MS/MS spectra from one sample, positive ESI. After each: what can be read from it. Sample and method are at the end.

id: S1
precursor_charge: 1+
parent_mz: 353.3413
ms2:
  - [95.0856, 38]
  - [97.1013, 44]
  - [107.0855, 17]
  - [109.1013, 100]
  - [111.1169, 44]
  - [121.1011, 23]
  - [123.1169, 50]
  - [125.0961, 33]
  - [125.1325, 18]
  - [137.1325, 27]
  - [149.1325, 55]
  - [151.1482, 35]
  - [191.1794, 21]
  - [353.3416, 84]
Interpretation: C23H45O2+; most likely C23H44O2 as [M+H]+. No structure assigned. RT 36.1 min.
Peak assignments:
- 95.0856 C7H11+
- 97.1013 C7H13+
- 107.0855 C8H11+
- 109.1013 C8H13+
- 111.1169 C8H15+
- 121.1011 C9H13+
- 123.1169 C9H15+
- 125.0961 C8H13O+
- 125.1325 C9H17+
- 137.1325 C10H17+
- 149.1325 C11H17+
- 151.1482 C11H19+
- 191.1794 C14H23+
- 353.3416 C23H45O2+ precursor

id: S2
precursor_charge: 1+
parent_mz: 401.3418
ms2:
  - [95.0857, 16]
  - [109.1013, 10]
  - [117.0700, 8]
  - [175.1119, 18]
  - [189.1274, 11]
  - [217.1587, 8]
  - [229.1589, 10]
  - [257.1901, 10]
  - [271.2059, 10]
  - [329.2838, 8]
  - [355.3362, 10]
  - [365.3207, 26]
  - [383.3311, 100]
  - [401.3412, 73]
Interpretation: The ion is C27H45O2+. RT 37.5 min.
Peak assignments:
- 95.0857 C7H11+
- 109.1013 C8H13+
- 117.0700 C9H9+
- 175.1119 C12H15O+
- 189.1274 C13H17O+
- 217.1587 C15H21O+
- 229.1589 C16H21O+
- 257.1901 C18H25O+
- 271.2059 C19H27O+
- 329.2838 C23H37O+
- 355.3362 C26H43+
- 365.3207 C27H41+
- 383.3311 C27H43O+
- 401.3412 C27H45O2+ precursor

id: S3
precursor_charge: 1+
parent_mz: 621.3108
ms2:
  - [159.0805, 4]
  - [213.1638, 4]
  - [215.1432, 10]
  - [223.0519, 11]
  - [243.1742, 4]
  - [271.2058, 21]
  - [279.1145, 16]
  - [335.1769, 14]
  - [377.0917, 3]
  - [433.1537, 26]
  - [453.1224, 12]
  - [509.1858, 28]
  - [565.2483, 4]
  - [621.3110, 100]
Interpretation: C33H51O7P2+; most likely C33H50O7P2 as [M+H]+. No structure assigned. RT 41.6 min.
Ranked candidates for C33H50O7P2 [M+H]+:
- CC(C)(C)c1ccc(OP2OCC3(CO2)COP(=O)(Oc2ccc(C(C)(C)C)cc2C(C)(C)C)OC3)c(C(C)(C)C)c1 (0.30)
- CC(C)(C)c1ccc(OP2(=O)OCC3(CO2)COP(=O)(c2ccc(C(C)(C)C)cc2C(C)(C)C)OC3)c(C(C)(C)C)c1 (in silico) (0.04)
- not listed (0.66)
Peak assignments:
- 159.0805 C11H11O+
- 213.1638 C16H21+
- 215.1432 C15H19O+
- 223.0519 C11H12O3P+
- 243.1742 C17H23O+
- 271.2058 C19H27O+
- 279.1145 C15H20O3P+
- 377.0917 C15H23O7P2+
- 433.1537 C19H31O7P2+
- 453.1224 C21H27O7P2+
- 509.1858 C25H35O7P2+
- 565.2483 C29H43O7P2+
- 621.3110 C33H51O7P2+ precursor

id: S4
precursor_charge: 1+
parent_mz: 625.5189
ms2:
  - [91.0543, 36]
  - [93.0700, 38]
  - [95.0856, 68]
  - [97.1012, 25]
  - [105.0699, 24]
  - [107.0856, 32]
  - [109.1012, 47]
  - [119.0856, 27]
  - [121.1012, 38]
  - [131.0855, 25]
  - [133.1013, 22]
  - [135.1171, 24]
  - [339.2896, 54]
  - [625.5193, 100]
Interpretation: C41H69O4+; most likely C41H70O5 as [M+H-H2O]+. No structure assigned. RT 48.4 min.
Peak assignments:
- 91.0543 C7H7+
- 93.0700 C7H9+
- 95.0856 C7H11+
- 97.1012 C7H13+
- 105.0699 C8H9+
- 107.0856 C8H11+
- 109.1012 C8H13+
- 119.0856 C9H11+
- 121.1012 C9H13+
- 131.0855 C10H11+
- 133.1013 C10H13+
- 135.1171 C10H15+
- 339.2896 C21H39O3+
- 625.5193 C41H69O4+ precursor

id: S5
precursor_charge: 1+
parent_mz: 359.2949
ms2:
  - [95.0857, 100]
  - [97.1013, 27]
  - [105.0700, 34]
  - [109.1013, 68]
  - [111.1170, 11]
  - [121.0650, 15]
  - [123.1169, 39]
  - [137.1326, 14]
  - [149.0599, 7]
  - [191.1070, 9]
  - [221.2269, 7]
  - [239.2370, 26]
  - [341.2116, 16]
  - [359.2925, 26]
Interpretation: The ion is C24H39O2+. RT 39.2 min.
Ranked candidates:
- 1-Phenyloctadecane-1,3-dione, CCCCCCCCCCCCCCCC(=O)CC(=O)c1ccccc1 as [M+H]+ (0.07)
- [(2R)-2-hydroxy-2-phenylethyl] hexadecanoate, CCCCCCCCCCCCCCCC(=O)OCC(O)c1ccccc1 as [M+H-H2O]+ (0.04)
- (4-ethenylphenyl) hexadecanoate, C=Cc1ccc(OC(=O)CCCCCCCCCCCCCCC)cc1 as [M+H]+ (0.03)
- [(Z)-2-phenylethenyl] hexadecanoate, CCCCCCCCCCCCCCCC(=O)OC=Cc1ccccc1 as [M+H]+ (in silico) (0.03)
- not listed (0.83)
Peak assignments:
- 95.0857 C7H11+
- 97.1013 C7H13+
- 105.0700 C8H9+
- 109.1013 C8H13+
- 111.1170 C8H15+
- 121.0650 C8H9O+
- 123.1169 C9H15+
- 137.1326 C10H17+
- 149.0599 C9H9O2+
- 191.1070 C12H15O2+
- 221.2269 C16H29+
- 239.2370 C16H31O+
- 359.2925 C24H39O2+ precursor

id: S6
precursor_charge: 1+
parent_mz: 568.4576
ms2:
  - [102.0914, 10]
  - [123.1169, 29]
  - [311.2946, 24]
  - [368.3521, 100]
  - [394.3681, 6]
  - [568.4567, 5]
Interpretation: C33H62NO6+; most likely C33H61NO6 as [M+H]+. No structure assigned. RT 45.1 min.
Ranked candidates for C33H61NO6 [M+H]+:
- CCCCCCCCCCCCCCCCCC(=O)OCCN1C(C)(C)CC(OC(=O)CCC(=O)O)CC1(C)C (in silico) (0.22)
- not listed (0.78)
Peak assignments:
- 102.0914 C5H12NO+
- 123.1169 C9H15+
- 311.2946 C20H39O2+
- 368.3521 C23H46NO2+
- 394.3681 C25H48NO2+
- 568.4567 C33H62NO6+ precursor

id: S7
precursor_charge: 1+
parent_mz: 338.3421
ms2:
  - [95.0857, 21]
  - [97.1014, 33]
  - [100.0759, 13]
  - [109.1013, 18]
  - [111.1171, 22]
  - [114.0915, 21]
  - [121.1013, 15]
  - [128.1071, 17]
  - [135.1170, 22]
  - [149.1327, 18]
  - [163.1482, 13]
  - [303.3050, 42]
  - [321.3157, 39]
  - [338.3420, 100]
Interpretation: C22H44NO+; most likely C22H43NO as [M+H]+. No structure assigned. Class: Fatty Acyls. RT 40.7 min.
Peak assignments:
- 95.0857 C7H11+
- 97.1014 C7H13+
- 100.0759 C5H10NO+
- 109.1013 C8H13+
- 111.1171 C8H15+
- 114.0915 C6H12NO+
- 121.1013 C9H13+
- 128.1071 C7H14NO+
- 135.1170 C10H15+
- 149.1327 C11H17+
- 163.1482 C12H19+
- 303.3050 C22H39+
- 321.3157 C22H41O+
- 338.3420 C22H44NO+ precursor

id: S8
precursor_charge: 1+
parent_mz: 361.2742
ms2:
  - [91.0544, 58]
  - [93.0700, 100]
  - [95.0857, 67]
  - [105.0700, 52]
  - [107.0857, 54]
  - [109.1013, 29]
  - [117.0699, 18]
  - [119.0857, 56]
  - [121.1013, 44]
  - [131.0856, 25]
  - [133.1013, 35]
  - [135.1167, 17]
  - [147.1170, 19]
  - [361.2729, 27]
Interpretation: The ion is C23H37O3+. RT 47.7 min.
Peak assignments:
- 91.0544 C7H7+
- 93.0700 C7H9+
- 95.0857 C7H11+
- 105.0700 C8H9+
- 107.0857 C8H11+
- 109.1013 C8H13+
- 117.0699 C9H9+
- 119.0857 C9H11+
- 121.1013 C9H13+
- 131.0856 C10H11+
- 133.1013 C10H13+
- 135.1167 C10H15+
- 147.1170 C11H15+
- 361.2729 C23H37O3+ precursor

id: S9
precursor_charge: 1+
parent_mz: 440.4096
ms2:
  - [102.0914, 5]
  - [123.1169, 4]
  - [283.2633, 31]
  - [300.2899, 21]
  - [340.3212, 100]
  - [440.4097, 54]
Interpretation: C27H54NO3+; most likely C27H53NO3 as [M+H]+. No structure assigned. RT 46.9 min.
Ranked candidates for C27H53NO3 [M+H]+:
- CCCCCCCCCCCCCCCC(=O)OCCN1C(C)(C)CC(O)CC1(C)C (in silico) (0.20)
- not listed (0.80)
Peak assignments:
- 102.0914 C5H12NO+
- 123.1169 C9H15+
- 283.2633 C18H35O2+
- 300.2899 C18H38NO2+
- 340.3212 C21H42NO2+
- 440.4097 C27H54NO3+ precursor

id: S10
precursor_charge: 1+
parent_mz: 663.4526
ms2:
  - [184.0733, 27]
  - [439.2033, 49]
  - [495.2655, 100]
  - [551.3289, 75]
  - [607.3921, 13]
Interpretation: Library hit: Tris(2,4-di-tert-butylphenyl)phosphate; C42H63O4P; [M+H]+; O(c1ccc(C(C)(C)C)cc1C(C)(C)C)P(=O)(Oc1ccc(C(C)(C)C)cc1C(C)(C)C)Oc1ccc(C(C)(C)C)cc1C(C)(C)C. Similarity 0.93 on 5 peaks. RT 37.3 min.
Peak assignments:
- 439.2033 C26H32O4P+
- 495.2655 C30H40O4P+
- 551.3289 C34H48O4P+
- 607.3921 C38H56O4P+

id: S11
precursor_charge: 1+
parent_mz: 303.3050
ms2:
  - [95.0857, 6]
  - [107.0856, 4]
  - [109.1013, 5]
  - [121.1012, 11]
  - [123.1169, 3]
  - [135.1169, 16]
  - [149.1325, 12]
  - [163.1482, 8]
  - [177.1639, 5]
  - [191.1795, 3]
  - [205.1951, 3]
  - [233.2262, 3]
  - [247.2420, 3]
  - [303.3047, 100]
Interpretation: The ion is C22H39+. RT 41.2 min.
Ranked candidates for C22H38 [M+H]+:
- CCC=CCC=CCC=CCC=CCCCCCCCCC (in silico) (0.11)
- not listed (0.89)
Peak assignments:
- 95.0857 C7H11+
- 107.0856 C8H11+
- 109.1013 C8H13+
- 121.1012 C9H13+
- 123.1169 C9H15+
- 135.1169 C10H15+
- 149.1325 C11H17+
- 163.1482 C12H19+
- 177.1639 C13H21+
- 191.1795 C14H23+
- 205.1951 C15H25+
- 233.2262 C17H29+
- 247.2420 C18H31+
- 303.3047 C22H39+ precursor

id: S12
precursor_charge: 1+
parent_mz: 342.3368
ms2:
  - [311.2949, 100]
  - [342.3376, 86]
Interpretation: The ion is C21H44NO2+. RT 42.2 min.
Peak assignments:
- 311.2949 C20H39O2+
- 342.3376 C21H44NO2+ precursor

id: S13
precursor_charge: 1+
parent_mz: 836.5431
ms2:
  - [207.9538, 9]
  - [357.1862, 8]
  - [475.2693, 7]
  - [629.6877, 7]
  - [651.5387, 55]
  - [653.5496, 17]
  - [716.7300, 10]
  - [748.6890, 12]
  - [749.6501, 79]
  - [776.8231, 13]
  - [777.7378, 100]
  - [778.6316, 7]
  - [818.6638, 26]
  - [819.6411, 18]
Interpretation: Level 3: PS 40:6 | C46H78NO10P | [M+H]+. Only the total of carbons and double bonds is known. RT 44.6 min.
Peak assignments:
- 357.1862 C25H25O2+
- 653.5496 C43H73O4+

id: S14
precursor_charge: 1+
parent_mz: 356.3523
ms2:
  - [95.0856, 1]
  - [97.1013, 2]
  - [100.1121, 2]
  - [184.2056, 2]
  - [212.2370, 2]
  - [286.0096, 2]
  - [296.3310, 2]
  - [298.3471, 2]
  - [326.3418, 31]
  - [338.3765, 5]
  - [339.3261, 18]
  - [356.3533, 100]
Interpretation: C22H46NO2+; most likely C22H45NO2 as [M+H]+. No structure assigned. RT 45.4 min.
Peak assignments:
- 95.0856 C7H11+
- 97.1013 C7H13+
- 100.1121 C6H14N+
- 184.2056 C12H26N+
- 212.2370 C14H30N+
- 296.3310 C20H42N+
- 298.3471 C20H44N+
- 326.3418 C21H44NO+
- 339.3261 C22H43O2+
- 356.3533 C22H46NO2+ precursor

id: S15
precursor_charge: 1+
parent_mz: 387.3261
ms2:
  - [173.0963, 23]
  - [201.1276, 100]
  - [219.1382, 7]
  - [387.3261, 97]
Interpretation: Tentative composition C26H43O2+. RT 44.2 min.
Peak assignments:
- 173.0963 C12H13O+
- 201.1276 C14H17O+
- 219.1382 C14H19O2+
- 387.3261 C26H43O2+ precursor

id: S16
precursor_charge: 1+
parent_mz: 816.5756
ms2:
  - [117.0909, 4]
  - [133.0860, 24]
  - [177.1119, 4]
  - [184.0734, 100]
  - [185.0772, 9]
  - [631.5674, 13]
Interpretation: C44H83NO10P+; most likely C44H82NO10P as [M+H]+. No structure assigned. RT 34.1 min.
Peak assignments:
- 117.0909 C6H13O2+
- 184.0734 C5H15NO4P+
- 631.5674 C41H75O4+

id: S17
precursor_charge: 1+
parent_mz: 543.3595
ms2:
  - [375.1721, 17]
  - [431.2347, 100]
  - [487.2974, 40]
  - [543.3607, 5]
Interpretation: C33H52O4P+; most likely C33H51O4P as [M+H]+. No structure assigned. RT 41.4 min.
Ranked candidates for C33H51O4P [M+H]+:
- CCC(C)OP1(=O)Oc2c(cc(C(C)(C)C)cc2C(C)(C)C)Cc2cc(C(C)(C)C)cc(C(C)(C)C)c2O1 (0.14)
- not listed (0.86)
Peak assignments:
- 375.1721 C21H28O4P+
- 431.2347 C25H36O4P+
- 487.2974 C29H44O4P+
- 543.3607 C33H52O4P+ precursor

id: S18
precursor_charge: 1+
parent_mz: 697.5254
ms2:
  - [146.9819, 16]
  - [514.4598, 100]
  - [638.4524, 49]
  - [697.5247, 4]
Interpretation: Lipid SM 32:1;O2 (C37H75N2O6P, [M+Na]+); chains and positions are not fixed. RT 47.4 min.
Peak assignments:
- 146.9819 C2H5NaO4P+
- 638.4524 C34H66NNaO6P+
- 697.5247 C37H75N2NaO6P+ precursor

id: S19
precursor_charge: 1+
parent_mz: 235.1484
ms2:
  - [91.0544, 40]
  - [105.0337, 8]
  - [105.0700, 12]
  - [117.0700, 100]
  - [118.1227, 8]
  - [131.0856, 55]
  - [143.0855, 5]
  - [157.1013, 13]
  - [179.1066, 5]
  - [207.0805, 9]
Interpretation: The ion is C18H19+. RT 35.2 min.
Peak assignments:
- 91.0544 C7H7+
- 105.0700 C8H9+
- 117.0700 C9H9+
- 131.0856 C10H11+
- 143.0855 C11H11+
- 157.1013 C12H13+

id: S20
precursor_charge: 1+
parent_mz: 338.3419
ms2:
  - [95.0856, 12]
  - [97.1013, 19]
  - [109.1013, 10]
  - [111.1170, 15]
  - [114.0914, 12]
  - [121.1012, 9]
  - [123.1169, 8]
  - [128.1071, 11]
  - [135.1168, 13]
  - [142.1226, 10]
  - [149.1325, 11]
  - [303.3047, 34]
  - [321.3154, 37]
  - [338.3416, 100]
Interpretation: C22H44NO+; most likely C22H43NO as [M+H]+. No structure assigned. Class: Fatty Acyls. RT 41.8 min.
Peak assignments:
- 95.0856 C7H11+
- 97.1013 C7H13+
- 109.1013 C8H13+
- 111.1170 C8H15+
- 114.0914 C6H12NO+
- 121.1012 C9H13+
- 123.1169 C9H15+
- 128.1071 C7H14NO+
- 135.1168 C10H15+
- 142.1226 C8H16NO+
- 149.1325 C11H17+
- 303.3047 C22H39+
- 321.3154 C22H41O+
- 338.3416 C22H44NO+ precursor

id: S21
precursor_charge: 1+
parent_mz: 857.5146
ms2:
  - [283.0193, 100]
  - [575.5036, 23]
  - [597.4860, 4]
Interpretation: C43H79NaO13P+; most likely C43H79O13P as [M+Na]+. No structure assigned. RT 46.6 min.
Peak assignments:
- 283.0193 C6H13NaO9P+

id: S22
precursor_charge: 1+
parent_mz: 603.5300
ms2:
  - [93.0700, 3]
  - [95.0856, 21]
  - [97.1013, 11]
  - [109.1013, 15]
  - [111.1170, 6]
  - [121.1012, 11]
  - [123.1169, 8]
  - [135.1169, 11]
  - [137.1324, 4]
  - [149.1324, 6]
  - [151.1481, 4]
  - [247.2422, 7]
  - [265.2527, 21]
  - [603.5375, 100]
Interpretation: C39H71O4+; most likely C39H72O5 as [M+H-H2O]+. No structure assigned. RT 34.0 min.
Peak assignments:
- 93.0700 C7H9+
- 95.0856 C7H11+
- 97.1013 C7H13+
- 109.1013 C8H13+
- 111.1170 C8H15+
- 121.1012 C9H13+
- 123.1169 C9H15+
- 135.1169 C10H15+
- 137.1324 C10H17+
- 149.1324 C11H17+
- 151.1481 C11H19+
- 247.2422 C18H31+
- 265.2527 C18H33O+
- 603.5375 C39H71O4+ precursor

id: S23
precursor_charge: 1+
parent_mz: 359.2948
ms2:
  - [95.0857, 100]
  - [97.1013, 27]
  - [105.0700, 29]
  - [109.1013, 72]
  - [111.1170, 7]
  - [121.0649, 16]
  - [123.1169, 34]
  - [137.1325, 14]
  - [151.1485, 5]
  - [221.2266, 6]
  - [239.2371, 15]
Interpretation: The ion is C24H39O2+. RT 46.9 min.
Ranked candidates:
- 1-Phenyloctadecane-1,3-dione, CCCCCCCCCCCCCCCC(=O)CC(=O)c1ccccc1 as [M+H]+ (0.07)
- [(2R)-2-hydroxy-2-phenylethyl] hexadecanoate, CCCCCCCCCCCCCCCC(=O)OCC(O)c1ccccc1 as [M+H-H2O]+ (0.04)
- (4-ethenylphenyl) hexadecanoate, C=Cc1ccc(OC(=O)CCCCCCCCCCCCCCC)cc1 as [M+H]+ (0.03)
- [(Z)-2-phenylethenyl] hexadecanoate, CCCCCCCCCCCCCCCC(=O)OC=Cc1ccccc1 as [M+H]+ (in silico) (0.03)
- not listed (0.83)
Peak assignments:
- 95.0857 C7H11+
- 97.1013 C7H13+
- 105.0700 C8H9+
- 109.1013 C8H13+
- 111.1170 C8H15+
- 121.0649 C8H9O+
- 123.1169 C9H15+
- 137.1325 C10H17+
- 151.1485 C11H19+
- 221.2266 C16H29+
- 239.2371 C16H31O+

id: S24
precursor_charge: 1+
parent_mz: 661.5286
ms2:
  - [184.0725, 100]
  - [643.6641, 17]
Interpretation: SM 31:1;O2, C36H73N2O6P, [M+H]+; sphingomyelin by its class-specific fragments. Only the total of carbons and double bonds is known. RT 44.7 min.
Peak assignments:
- 184.0725 C5H15NO4P+

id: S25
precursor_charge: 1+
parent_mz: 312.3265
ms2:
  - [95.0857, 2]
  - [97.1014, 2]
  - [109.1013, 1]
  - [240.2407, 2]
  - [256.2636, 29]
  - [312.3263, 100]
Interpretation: C20H42NO+; most likely C20H41NO as [M+H]+. No structure assigned. RT 34.9 min.
Peak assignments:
- 95.0857 C7H11+
- 97.1014 C7H13+
- 109.1013 C8H13+
- 256.2636 C16H34NO+
- 312.3263 C20H42NO+ precursor

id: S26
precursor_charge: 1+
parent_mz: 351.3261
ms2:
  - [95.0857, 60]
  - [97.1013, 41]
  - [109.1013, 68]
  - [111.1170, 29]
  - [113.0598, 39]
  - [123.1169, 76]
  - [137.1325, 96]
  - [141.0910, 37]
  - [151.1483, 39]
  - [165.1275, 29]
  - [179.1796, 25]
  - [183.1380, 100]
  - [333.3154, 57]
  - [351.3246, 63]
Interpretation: The ion is C23H43O2+. RT 36.7 min.
Peak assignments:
- 95.0857 C7H11+
- 97.1013 C7H13+
- 109.1013 C8H13+
- 111.1170 C8H15+
- 113.0598 C6H9O2+
- 123.1169 C9H15+
- 137.1325 C10H17+
- 141.0910 C8H13O2+
- 151.1483 C11H19+
- 165.1275 C11H17O+
- 179.1796 C13H23+
- 183.1380 C11H19O2+
- 333.3154 C23H41O+
- 351.3246 C23H43O2+ precursor

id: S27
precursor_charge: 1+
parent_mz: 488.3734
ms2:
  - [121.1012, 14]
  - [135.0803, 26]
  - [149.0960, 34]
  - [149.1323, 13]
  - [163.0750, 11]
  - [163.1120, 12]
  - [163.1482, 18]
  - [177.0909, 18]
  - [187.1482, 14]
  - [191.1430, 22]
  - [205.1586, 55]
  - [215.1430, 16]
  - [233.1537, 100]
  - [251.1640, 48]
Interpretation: C30H50NO4+; most likely C30H46O4 as [M+NH4]+. No structure assigned. RT 34.3 min.
Peak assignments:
- 121.1012 C9H13+
- 135.0803 C9H11O+
- 149.0960 C10H13O+
- 149.1323 C11H17+
- 163.0750 C10H11O2+
- 163.1120 C11H15O+
- 163.1482 C12H19+
- 177.0909 C11H13O2+
- 187.1482 C14H19+
- 191.1430 C13H19O+
- 205.1586 C14H21O+
- 215.1430 C15H19O+
- 233.1537 C15H21O2+
- 251.1640 C15H23O3+

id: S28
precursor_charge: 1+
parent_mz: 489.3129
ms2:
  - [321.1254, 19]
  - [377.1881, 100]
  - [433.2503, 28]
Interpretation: C29H46O4P+; most likely C29H45O4P as [M+H]+. No structure assigned. RT 41.5 min.
Ranked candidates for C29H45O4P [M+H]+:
- bis(2,4-ditert-butylphenyl) methyl phosphate, COP(=O)(Oc1ccc(C(C)(C)C)cc1C(C)(C)C)Oc1ccc(C(C)(C)C)cc1C(C)(C)C (0.30)
- not listed (0.70)
Peak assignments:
- 321.1254 C17H22O4P+
- 377.1881 C21H30O4P+
- 433.2503 C25H38O4P+

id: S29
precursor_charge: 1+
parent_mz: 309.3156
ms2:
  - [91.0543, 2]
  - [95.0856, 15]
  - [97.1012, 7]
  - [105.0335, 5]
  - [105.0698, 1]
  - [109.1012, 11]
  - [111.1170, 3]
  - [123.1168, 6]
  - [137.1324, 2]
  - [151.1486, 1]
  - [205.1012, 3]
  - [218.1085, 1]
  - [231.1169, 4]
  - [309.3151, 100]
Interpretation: The ion is C21H41O+. RT 38.0 min.
Peak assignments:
- 95.0856 C7H11+
- 97.1012 C7H13+
- 109.1012 C8H13+
- 111.1170 C8H15+
- 123.1168 C9H15+
- 137.1324 C10H17+
- 151.1486 C11H19+
- 309.3151 C21H41O+ precursor

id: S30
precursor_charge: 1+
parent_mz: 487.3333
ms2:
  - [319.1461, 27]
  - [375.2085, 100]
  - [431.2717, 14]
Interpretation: C30H48O3P+; most likely C30H47O3P as [M+H]+. No structure assigned. RT 44.1 min.
Ranked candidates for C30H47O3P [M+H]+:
- CCP(=O)(Oc1ccc(C(C)(C)C)cc1C(C)(C)C)Oc1ccc(C(C)(C)C)cc1C(C)(C)C (in silico) (0.08)
- bis(2,4-ditert-butyl-6-methylphenyl) hydrogen phosphite, Cc1cc(C(C)(C)C)cc(C(C)(C)C)c1OP(O)Oc1c(C)cc(C(C)(C)C)cc1C(C)(C)C (0.06)
- bis(2,4-ditert-butylphenyl) ethyl phosphite, CCOP(Oc1ccc(C(C)(C)C)cc1C(C)(C)C)Oc1ccc(C(C)(C)C)cc1C(C)(C)C (0.04)
- bis(2,6-ditert-butyl-4-methylphenyl) hydrogen phosphite, Cc1cc(C(C)(C)C)c(OP(O)Oc2c(C(C)(C)C)cc(C)cc2C(C)(C)C)c(C(C)(C)C)c1 (0.04)
- not listed (0.78)
Peak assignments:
- 319.1461 C18H24O3P+
- 375.2085 C22H32O3P+
- 431.2717 C26H40O3P+

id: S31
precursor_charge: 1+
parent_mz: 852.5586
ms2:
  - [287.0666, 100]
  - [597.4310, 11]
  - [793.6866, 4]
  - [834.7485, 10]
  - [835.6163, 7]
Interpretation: Lipid PI 34:2 (C43H79O13P, [M+NH4]+); chains and positions are not fixed. This ion alone may not settle the call. RT 46.6 min.
Peak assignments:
- 287.0666 C12H16O6P+
- 597.4310 C34H62O6P+

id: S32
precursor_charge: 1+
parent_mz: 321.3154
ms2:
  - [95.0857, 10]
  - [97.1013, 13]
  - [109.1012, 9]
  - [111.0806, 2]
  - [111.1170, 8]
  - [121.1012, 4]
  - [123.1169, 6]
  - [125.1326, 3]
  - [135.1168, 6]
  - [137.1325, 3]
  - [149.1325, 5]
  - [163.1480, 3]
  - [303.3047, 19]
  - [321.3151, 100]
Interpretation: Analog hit: Lactobacillic acid | CCCCCCC1CC1CCCCCCCCCC(=O)O | [M+H-H2O]+ | delta +42.0470 | +C3H6. Ion formula C22H41O+. RT 40.9 min.
Peak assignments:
- 95.0857 C7H11+
- 97.1013 C7H13+
- 109.1012 C8H13+
- 111.0806 C7H11O+
- 111.1170 C8H15+
- 121.1012 C9H13+
- 123.1169 C9H15+
- 125.1326 C9H17+
- 135.1168 C10H15+
- 137.1325 C10H17+
- 149.1325 C11H17+
- 163.1480 C12H19+
- 303.3047 C22H39+
- 321.3151 C22H41O+ precursor

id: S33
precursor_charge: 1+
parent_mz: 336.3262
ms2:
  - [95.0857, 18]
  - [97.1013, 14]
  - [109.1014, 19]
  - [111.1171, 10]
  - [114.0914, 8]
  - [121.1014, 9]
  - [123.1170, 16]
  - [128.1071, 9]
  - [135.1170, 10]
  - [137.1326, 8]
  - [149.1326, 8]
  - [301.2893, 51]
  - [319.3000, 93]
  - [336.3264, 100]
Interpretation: The ion is C22H42NO+. RT 34.8 min.
Peak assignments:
- 95.0857 C7H11+
- 97.1013 C7H13+
- 109.1014 C8H13+
- 111.1171 C8H15+
- 114.0914 C6H12NO+
- 121.1014 C9H13+
- 123.1170 C9H15+
- 128.1071 C7H14NO+
- 135.1170 C10H15+
- 137.1326 C10H17+
- 149.1326 C11H17+
- 301.2893 C22H37+
- 319.3000 C22H39O+
- 336.3264 C22H42NO+ precursor

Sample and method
Sample origin: Homo sapiens
MS platform: LTQ Orbitrap Velos
This injection: extract: MPLEx chloroform/methanol, lipid phase; method: lipidomics, positive mode, LC-MS/MS, LTQ Orbitrap Velos; treatment: icMERS-CoV infection; material: primary human airway epithelial cells; time: 36 h
Title: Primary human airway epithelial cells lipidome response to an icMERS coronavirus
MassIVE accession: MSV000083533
